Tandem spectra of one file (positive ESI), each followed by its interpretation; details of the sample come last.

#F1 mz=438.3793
* 57.070/4 C4H9+
* 71.086/4 C5H11+
* 89.060/100
* 90.063/5
* 90.977/5
* 91.890/4
* 133.086/68
* 134.090/5
* 149.024/4
* 151.097/5 C6H15O4+
* 177.113/6
* 195.123/4
* 239.149/77 C10H23O6+
* 240.152/9
ID: C23H52NO6+; most likely C23H48O6 as [M+NH4]+. No structure assigned. Likely class: Organooxygen compounds. RT = 6.4 min.
Ranked candidates for C23H48O6 [M+NH4]+: 2-[2-[2-[2-(2-tridecoxyethoxy)ethoxy]ethoxy]ethoxy]ethanol, CCCCCCCCCCCCCOCCOCCOCCOCCOCCO 0.13; CCCCCCCCCCCC(C)OCCOCCOCCOCCOCCO (in silico) 0.08; CCCCCCCC(CCCCC)OCCOCCOCCOCCOCCO 0.03; other 0.76

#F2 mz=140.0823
* 59.061/9 C2H7N2+ loss of C4H3NO
* 72.937/18
* 74.097/39
* 90.948/9
* 98.071/100 C4H8N3+ loss of C2H2O
* 98.096/9
* 99.055/18 C4H7N2O+ loss of C2H3N
* 99.092/16
* 100.051/12 C3H6N3O+ loss of C3H4
* 113.964/47
* 116.972/38
* 122.072/44 C6H8N3+ loss of H2O
* 131.975/11
* 140.082/29 C6H10N3O+ (precursor)
ID: C6H10N3O+; most likely C6H9N3O as [M+H]+. No structure assigned. Likely class: Organonitrogen compounds. RT = 7.1 min

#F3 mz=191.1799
* 55.055/12 C4H7+
* 69.070/16 C5H9+
* 83.086/28 C6H11+
* 93.070/15 C7H9+ loss of C7H14
* 95.086/44 C7H11+ loss of C7H12
* 97.101/20 C7H13+ loss of C7H10
* 107.086/45 C8H11+ loss of C6H12
* 109.101/41 C8H13+ loss of C6H10
* 121.102/78 C9H13+ loss of C5H10
* 123.117/15 C9H15+ loss of C5H8
* 128.020/52
* 135.117/100 C10H15+ loss of C4H8
* 149.133/22 C11H17+ loss of C3H6
* 191.180/95 C14H23+ (precursor)
ID: Composition C14H23+; not identified further. RT = 4.8 min

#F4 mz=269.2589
* 55.055/5 C4H7+
* 57.070/5 C4H9+
* 61.040/18
* 69.070/11 C5H9+
* 71.086/4 C5H11+
* 73.040/70 C2H5N2O+
* 83.086/15 C6H11+
* 97.101/10 C7H13+
* 109.101/2
* 111.117/5 C8H15+
* 226.253/7 C15H32N+ loss of HNCO
* 269.259/100 C16H33N2O+ (precursor)
ID: C16H33N2O+; most likely C16H32N2O as [M+H]+. No structure assigned. RT = 4.7 min

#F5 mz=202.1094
* 91.890/7
* 93.045/9 C5H5N2+
* 120.056/16 C6H6N3+ loss of C4H6N2
* 128.144/56
* 129.147/8
* 134.072/9 C7H8N3+ loss of C3H4N2
* 136.087/12 C7H10N3+ loss of C3H2N2
* 161.082/100 C8H9N4+ loss of C2H3N
* 162.078/7 C7H8N5+ loss of C3H4
* 162.091/12 C8H10N4+•
* 162.907/14
* 163.098/10 C8H11N4+ loss of C2HN
* 179.093/17
* 202.109/47 C10H12N5+ (precursor)
ID: Composition C10H12N5+; not identified further. RT = 7.2 min

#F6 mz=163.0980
* 54.034/29 C3H4N+
* 81.045/43 C4H5N2+ loss of C4H6N2
* 82.053/29
* 83.061/11 C4H7N2+ loss of C4H4N2
* 95.060/10 C5H7N2+ loss of C3H4N2
* 97.076/12 C5H9N2+ loss of C3H2N2
* 121.064/9
* 122.072/100 C6H8N3+ loss of C2H3N
* 123.067/12 C5H7N4+ loss of C3H4
* 123.079/37 C6H9N3+•
* 124.087/9 C6H10N3+ loss of C2HN
* 136.087/27 C7H10N3+ loss of HCN
* 140.082/10
* 163.098/79 C8H11N4+ (precursor)
ID: Composition C8H11N4+; not identified further. RT = 7.0 min

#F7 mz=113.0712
* 54.034/11 C3H4N+ loss of C2H5NO
* 56.050/9 C3H6N+ loss of C2H3NO
* 58.066/13 C3H8N+ loss of C2HNO
* 69.045/14 C3H5N2+ loss of C2H4O
* 70.065/50 C4H8N+ loss of HNCO
* 71.061/20 C3H7N2+ loss of C2H2O
* 72.081/15
* 83.061/100 C4H7N2+ loss of CH2O
* 85.076/17 C4H9N2+ loss of CO
* 89.002/9
* 95.060/40 C5H7N2+ loss of H2O
* 96.081/28
* 97.076/18
* 113.071/46 C5H9N2O+ (precursor)
ID: Composition C5H9N2O+; not identified further. RT = 7.1 min

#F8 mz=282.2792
* 55.055/12 C4H7+
* 57.070/21 C4H9+
* 69.070/23 C5H9+
* 71.086/11 C5H11+
* 81.070/23 C6H9+
* 83.086/17 C6H11+
* 95.086/29 C7H11+
* 97.101/16 C7H13+
* 109.101/23 C8H13+
* 123.117/10 C9H15+
* 200.201/76 C12H26NO+ loss of C6H10
* 240.269/11 C16H34N+ loss of C2H2O
* 242.248/10 C15H32NO+ loss of C3H4
* 282.279/100 C18H36NO+ (precursor)
ID: Composition C18H36NO+; not identified further. RT = 6.4 min

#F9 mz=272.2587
* 57.070/8 C4H9+
* 62.061/100 C2H8NO+
* 69.070/5 C5H9+
* 71.086/5 C5H11+
* 81.070/4 C6H9+
* 83.086/4
* 85.101/4 C6H13+
* 90.977/5
* 95.086/7 C7H11+
* 109.101/9 C8H13+
* 230.248/19 C14H32NO+ loss of C2H2O
* 254.248/7 C16H32NO+ loss of H2O
* 255.232/15 C16H31O2+ loss of NH3
* 272.259/24 C16H34NO2+ (precursor)
ID: Level 3: NAE 14:0 | C16H33NO2 | [M+H]+. Branching and the place of the chain on the backbone are not determined. RT = 5.5 min

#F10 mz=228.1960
* 67.055/34 C5H7+
* 69.070/22 C5H9+
* 81.070/51 C6H9+
* 83.086/43 C6H11+
* 90.977/40
* 95.086/100 C7H11+
* 97.101/32 C7H13+
* 109.101/59 C8H13+
* 116.952/31
* 119.975/32
* 133.102/26 C10H13+ loss of C3H13NO2
* 163.965/43
* 175.149/65 C13H19+ loss of 2 H2O + NH3
* 193.160/23 C13H21O+ loss of H2O + NH3
ID: Composition C13H26NO2+; not identified further. RT = 7.0 min

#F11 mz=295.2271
* 69.070/17 C5H9+
* 73.040/15
* 81.070/11 C6H9+
* 83.086/14 C6H11+
* 90.977/28
* 95.086/21 C7H11+
* 107.086/14 C8H11+
* 109.101/43 C8H13+
* 121.101/14 C9H13+
* 149.133/100 C11H17+
* 150.136/11
* 201.165/11 C15H21+ loss of C3H10O3
* 277.217/12 C18H29O2+ loss of H2O
* 295.227/27 C18H31O3+ (precursor)
ID: Composition C18H31O3+; not identified further. RT = 5.2 min

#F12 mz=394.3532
* 57.070/14 C4H9+
* 71.086/5 C5H11+
* 85.101/4 C6H13+
* 89.060/96
* 90.063/3
* 91.889/3
* 107.070/9 C4H11O3+
* 133.086/50
* 149.024/7
* 151.097/8 C6H15O4+
* 177.113/10
* 195.123/100 C8H19O5+
* 196.127/7
ID: C21H48NO5+; most likely C21H44O5 as [M+NH4]+. No structure assigned. Likely class: Organooxygen compounds. RT = 6.4 min.
Ranked candidates for C21H44O5 [M+NH4]+: 2-[2-[2-(2-tridecoxyethoxy)ethoxy]ethoxy]ethanol, CCCCCCCCCCCCCOCCOCCOCCOCCO 0.30; 2-[2-[2-[2-(11-methyldodecoxy)ethoxy]ethoxy]ethoxy]ethanol, CC(C)CCCCCCCCCCOCCOCCOCCOCCO 0.05; other 0.65

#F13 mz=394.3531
* 57.070/11 C4H9+
* 71.086/6 C5H11+
* 89.060/100
* 90.977/6
* 133.086/34
* 151.097/7 C6H15O4+
* 157.975/5
* 184.122/6
* 193.864/8
* 195.123/100 C8H19O5+
ID: C21H48NO5+; most likely C21H44O5 as [M+NH4]+. No structure assigned. Likely class: Organooxygen compounds. RT = 6.8 min.
Ranked candidates for C21H44O5 [M+NH4]+: 2-[2-[2-(2-tridecoxyethoxy)ethoxy]ethoxy]ethanol, CCCCCCCCCCCCCOCCOCCOCCOCCO 0.13; 2-[2-[2-(2-tridecan-7-yloxyethoxy)ethoxy]ethoxy]ethanol, CCCCCCC(CCCCCC)OCCOCCOCCOCCO 0.06; CCCCCCCCCCCC(C)OCCOCCOCCOCCO (in silico) 0.04; other 0.77

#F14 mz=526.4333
* 89.060/100
* 90.935/6
* 90.958/5
* 133.086/56
* 177.113/11
* 239.149/14 C10H23O6+
* 305.082/8
* 327.202/16 C14H31O8+
* 356.430/7
ID: C27H60NO8+; most likely C27H56O8 as [M+NH4]+. No structure assigned. Likely class: Organooxygen compounds. RT = 6.6 min.
Ranked candidates for C27H56O8 [M+NH4]+: CCCCCCCCCCCCCOCCOCCOCCOCCOCCOCCOCCO 0.19; CCCCCCCCCCCC(C)OCCOCCOCCOCCOCCOCCOCCO (in silico) 0.10; other 0.71

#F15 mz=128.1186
* 58.066/4
* 59.061/29 C2H7N2+ loss of C4H7N
* 60.045/17
* 70.065/57 C4H8N+ loss of C2H6N2
* 83.061/10 C4H7N2+ loss of C2H7N
* 85.076/38 C4H9N2+ loss of C2H5N
* 87.092/3
* 111.092/100 C6H11N2+ loss of NH3
* 112.095/8
* 128.119/14 C6H14N3+ (precursor)
ID: Composition C6H14N3+; not identified further. RT = 7.2 min.
Ranked candidates for C6H13N3 [M+H]+: 2-(2-methyl-4,5-dihydroimidazol-1-yl)ethanamine, CC1=NCCN1CCN 0.10; other 0.90

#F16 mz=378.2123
* 55.055/48 C4H7+
* 57.034/100 C3H5O+
* 59.050/26 C3H7O+
* 71.050/48 C4H7O+
* 73.065/29 C4H9O+
* 85.065/79 C5H9O+
* 97.065/61 C6H9O+
* 99.044/68 C5H7O2+
* 101.060/46 C5H9O2+
* 111.081/34 C7H11O+
* 113.060/27 C6H9O2+
* 115.076/34 C6H11O2+
* 123.081/39 C8H11O+
* 141.091/33 C8H13O2+
ID: Composition C17H32NO8+; not identified further. RT = 4.7 min.
Ranked candidates for C17H28O8 [M+NH4]+: C(OCC(COCC1CO1)(COCC1CO1)COCC1CO1)C1CO1 0.23; other 0.77

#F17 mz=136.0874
* 68.050/25 C4H6N+ loss of C3H4N2
* 69.045/9 C3H5N2+ loss of C4H5N
* 83.061/8 C4H7N2+ loss of C3H3N
* 93.045/13 C5H5N2+ loss of C2H5N
* 95.060/52 C5H7N2+ loss of C2H3N
* 96.056/42 C4H6N3+ loss of C3H4
* 96.068/29
* 97.040/8
* 97.076/8 C5H9N2+ loss of C2HN
* 109.076/41 C6H9N2+ loss of HCN
* 110.072/10 C5H8N3+ loss of C2H2
* 111.056/42
* 134.072/9
* 136.087/100 C7H10N3+ (precursor)
ID: Composition C7H10N3+; not identified further. RT = 7.0 min

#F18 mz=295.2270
* 57.070/49 C4H9+
* 69.070/53 C5H9+
* 71.086/54 C5H11+
* 73.040/23
* 83.086/48 C6H11+
* 85.101/34 C6H13+
* 89.060/100
* 90.977/54
* 95.086/27 C7H11+
* 97.101/38 C7H13+
* 133.086/24
* 151.097/66
* 277.216/38 C18H29O2+ loss of H2O
* 295.227/30 C18H31O3+ (precursor)
ID: Composition C18H31O3+; not identified further. RT = 5.0 min

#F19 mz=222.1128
* 58.066/62 C3H8N+
* 91.054/24 C7H7+
* 93.070/26 C7H9+
* 113.964/43
* 119.049/67 C8H7O+
* 121.065/16 C8H9O+
* 135.045/23 C8H7O2+ loss of C4H9NO
* 141.959/47
* 159.969/24
* 163.039/18 C9H7O3+ loss of C3H9N
* 165.055/42 C9H9O3+ loss of C3H7N
* 178.123/65 C11H16NO+ loss of CO2
* 200.973/11
* 222.113/100 C12H16NO3+ (precursor)
ID: Composition C12H16NO3+; not identified further. RT = 5.0 min

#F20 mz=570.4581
* 62.995/6
* 80.113/6
* 89.060/100 C4H9O2+
* 91.891/8
* 133.086/56 C6H13O3+
* 143.948/6
* 152.885/6
* 177.113/12 C8H17O4+
* 213.007/8
* 217.257/6
* 365.059/6
* 371.227/15
* 390.090/7
* 537.901/6
ID: C29H64NO9+; most likely C29H60O9 as [M+NH4]+. No structure assigned. Likely class: Organooxygen compounds. RT = 6.4 min.
Ranked candidates for C29H60O9 [M+NH4]+: CCCCCCCCCCCC(C)OCCOCCOCCOCCOCCOCCOCCOCCO 0.26; CCCCCCCCCCCCCOCCOCCOCCOCCOCCOCCOCCOCCO 0.14; CCCCCCCCCCC(CC)OCCOCCOCCOCCOCCOCCOCCOCCO (in silico) 0.04; CCCCCCC(CCCCCC)OCCOCCOCCOCCOCCOCCOCCOCCO (in silico) 0.03; other 0.53

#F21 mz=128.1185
* 59.061/26 C2H7N2+ loss of C4H7N
* 60.045/15
* 70.065/43 C4H8N+ loss of C2H6N2
* 83.061/8 C4H7N2+ loss of C2H7N
* 85.076/30 C4H9N2+ loss of C2H5N
* 86.060/4
* 87.092/3
* 111.092/100 C6H11N2+ loss of NH3
* 112.095/5
* 128.119/13 C6H14N3+ (precursor)
ID: Composition C6H14N3+; not identified further. RT = 7.0 min.
Ranked candidates for C6H13N3 [M+H]+: 2-(2-methyl-4,5-dihydroimidazol-1-yl)ethanamine, CC1=NCCN1CCN 0.10; other 0.90

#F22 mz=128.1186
* 58.066/9 C3H8N+ loss of C3H6N2
* 59.061/27 C2H7N2+ loss of C4H7N
* 60.045/17
* 70.065/41 C4H8N+ loss of C2H6N2
* 83.060/8 C4H7N2+ loss of C2H7N
* 85.076/23 C4H9N2+ loss of C2H5N
* 86.007/11
* 86.060/8
* 100.087/6 C4H10N3+ loss of C2H4
* 111.092/100 C6H11N2+ loss of NH3
* 111.969/7
* 112.095/7
* 112.967/7
* 128.119/12 C6H14N3+ (precursor)
ID: Composition C6H14N3+; not identified further. RT = 6.8 min.
Ranked candidates for C6H13N3 [M+H]+: 2-(2-methyl-4,5-dihydroimidazol-1-yl)ethanamine, CC1=NCCN1CCN 0.10; other 0.90

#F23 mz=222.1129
* 58.066/56 C3H8N+
* 91.054/18 C7H7+
* 93.070/23 C7H9+
* 113.964/21
* 119.049/51 C8H7O+
* 121.065/14 C8H9O+
* 135.044/13 C8H7O2+ loss of C4H9NO
* 141.959/21
* 147.117/12 C11H15+ loss of CHNO3
* 159.969/15
* 163.039/12 C9H7O3+ loss of C3H9N
* 165.055/30 C9H9O3+ loss of C3H7N
* 178.123/55 C11H16NO+ loss of CO2
* 222.113/100 C12H16NO3+ (precursor)
ID: Composition C12H16NO3+; not identified further. RT = 4.8 min

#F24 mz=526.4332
* 57.070/4 C4H9+
* 87.044/5 C4H7O2+
* 89.060/100
* 90.063/6
* 91.890/8
* 133.086/59
* 177.113/12
* 220.237/4
* 284.260/5
* 327.202/27 C14H31O8+
* 371.748/5
* 382.064/5
* 447.316/5
* 481.164/5
ID: C27H60NO8+; most likely C27H56O8 as [M+NH4]+. No structure assigned. Likely class: Organooxygen compounds. RT = 6.4 min.
Ranked candidates for C27H56O8 [M+NH4]+: CCCCCCCCCCCCCOCCOCCOCCOCCOCCOCCOCCO 0.19; CCCCCCCCCCCC(C)OCCOCCOCCOCCOCCOCCOCCO (in silico) 0.10; other 0.71

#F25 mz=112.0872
* 54.034/5 C3H4N+ loss of C2H6N2
* 56.050/3 C3H6N+ loss of C2H4N2
* 58.066/4 C3H8N+ loss of C2H2N2
* 68.050/6 C4H6N+ loss of CH4N2
* 69.045/6 C3H5N2+ loss of C2H5N
* 70.065/30 C4H8N+ loss of CH2N2
* 71.061/13 C3H7N2+ loss of C2H3N
* 83.061/40 C4H7N2+ loss of CH3N
* 85.076/8 C4H9N2+ loss of HCN
* 89.002/6
* 95.060/13 C5H7N2+ loss of NH3
* 96.081/10
* 110.071/3
* 112.087/100 C5H10N3+ (precursor)
ID: Composition C5H10N3+; not identified further. RT = 7.2 min

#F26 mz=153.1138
* 70.065/25 C4H8N+ loss of C3H5N3
* 71.061/11 C3H7N2+ loss of C4H6N2
* 72.081/9 C4H10N+ loss of C3H3N3
* 83.061/7 C4H7N2+ loss of C3H6N2
* 85.076/11 C4H9N2+ loss of C3H4N2
* 95.060/22 C5H7N2+ loss of C2H6N2
* 109.076/6 C6H9N2+ loss of CH4N2
* 110.072/28 C5H8N3+ loss of C2H5N
* 111.079/18
* 111.092/40 C6H11N2+ loss of CH2N2
* 112.087/100 C5H10N3+ loss of C2H3N
* 114.103/10 C5H12N3+ loss of C2HN
* 136.087/26 C7H10N3+ loss of NH3
* 153.114/68 C7H13N4+ (precursor)
ID: Composition C7H13N4+; not identified further. RT = 7.2 min

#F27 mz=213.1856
* 55.055/48 C4H7+
* 57.034/67 C3H5O+
* 57.070/60 C4H9+
* 67.055/51 C5H7+
* 69.070/82 C5H9+
* 71.086/100 C5H11+
* 81.070/58 C6H9+
* 83.086/83 C6H11+
* 85.065/59 C5H9O+
* 88.076/62
* 95.086/82 C7H11+
* 97.101/69 C7H13+
* 99.081/53 C6H11O+
* 109.101/59 C8H13+
ID: Composition C13H25O2+; not identified further. RT = 4.9 min.
Ranked candidates: 13-Hydroxytridecanoic acid, O=C(O)CCCCCCCCCCCCO as [M+H-H2O]+ 0.04; delta-Tridecalactone, CCCCCCCCC1CCCC(=O)O1 as [M+H]+ 0.04; 8-hydroxytridecanoic acid, CCCCCC(O)CCCCCCC(=O)O as [M+H-H2O]+ 0.03; other 0.89

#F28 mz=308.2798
* 57.070/19 C4H9+
* 71.086/20 C5H11+
* 85.101/20 C6H13+
* 89.060/90
* 90.063/5
* 107.070/6 C4H11O3+
* 133.086/18
* 151.097/100 C6H15O4+
* 152.100/7
* 291.253/3
ID: C16H38NO4+; most likely C16H34O4 as [M+NH4]+. No structure assigned. RT = 5.4 min.
Ranked candidates for C16H34O4 [M+NH4]+: 2-[2-(2-decoxyethoxy)ethoxy]ethanol, CCCCCCCCCCOCCOCCOCCO 0.49; 2-[2-[2-(8-methylnonoxy)ethoxy]ethoxy]ethanol, CC(C)CCCCCCCOCCOCCOCCO 0.14; 2-[2-[2-(3-methylnonoxy)ethoxy]ethoxy]ethanol, CCCCCCC(C)CCOCCOCCOCCO 0.06; 2-[2-[2-(7-methylnonoxy)ethoxy]ethoxy]ethanol, CCC(C)CCCCCCOCCOCCOCCO 0.04; other 0.27

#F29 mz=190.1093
* 108.904/25
* 109.076/17 C6H9N2+ loss of C3H3N3
* 110.072/19 C5H8N3+ loss of C4H4N2
* 120.949/16
* 122.071/18 C6H8N3+ loss of C3H4N2
* 132.988/20
* 133.065/21
* 148.087/34 C8H10N3+ loss of CH2N2
* 148.996/18
* 149.083/100 C7H9N4+ loss of C2H3N
* 150.090/28 C7H10N4+•
* 167.007/27
* 173.083/17 C9H9N4+ loss of NH3
* 190.109/59 C9H12N5+ (precursor)
ID: Composition C9H12N5+; not identified further. RT = 7.1 min

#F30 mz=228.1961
* 55.055/21 C4H7+
* 67.055/30 C5H7+
* 69.070/24 C5H9+
* 81.070/44 C6H9+
* 83.086/41 C6H11+
* 95.086/100 C7H11+
* 97.101/27 C7H13+
* 109.101/67 C8H13+
* 119.086/19 C9H11+
* 133.102/24 C10H13+ loss of C3H13NO2
* 147.117/12 C11H15+ loss of C2H11NO2
* 175.149/60 C13H19+ loss of 2 H2O + NH3
* 193.159/26 C13H21O+ loss of H2O + NH3
* 228.196/12 C13H26NO2+ (precursor)
ID: Composition C13H26NO2+; not identified further. Likely class: Fatty Acyls. RT = 6.9 min

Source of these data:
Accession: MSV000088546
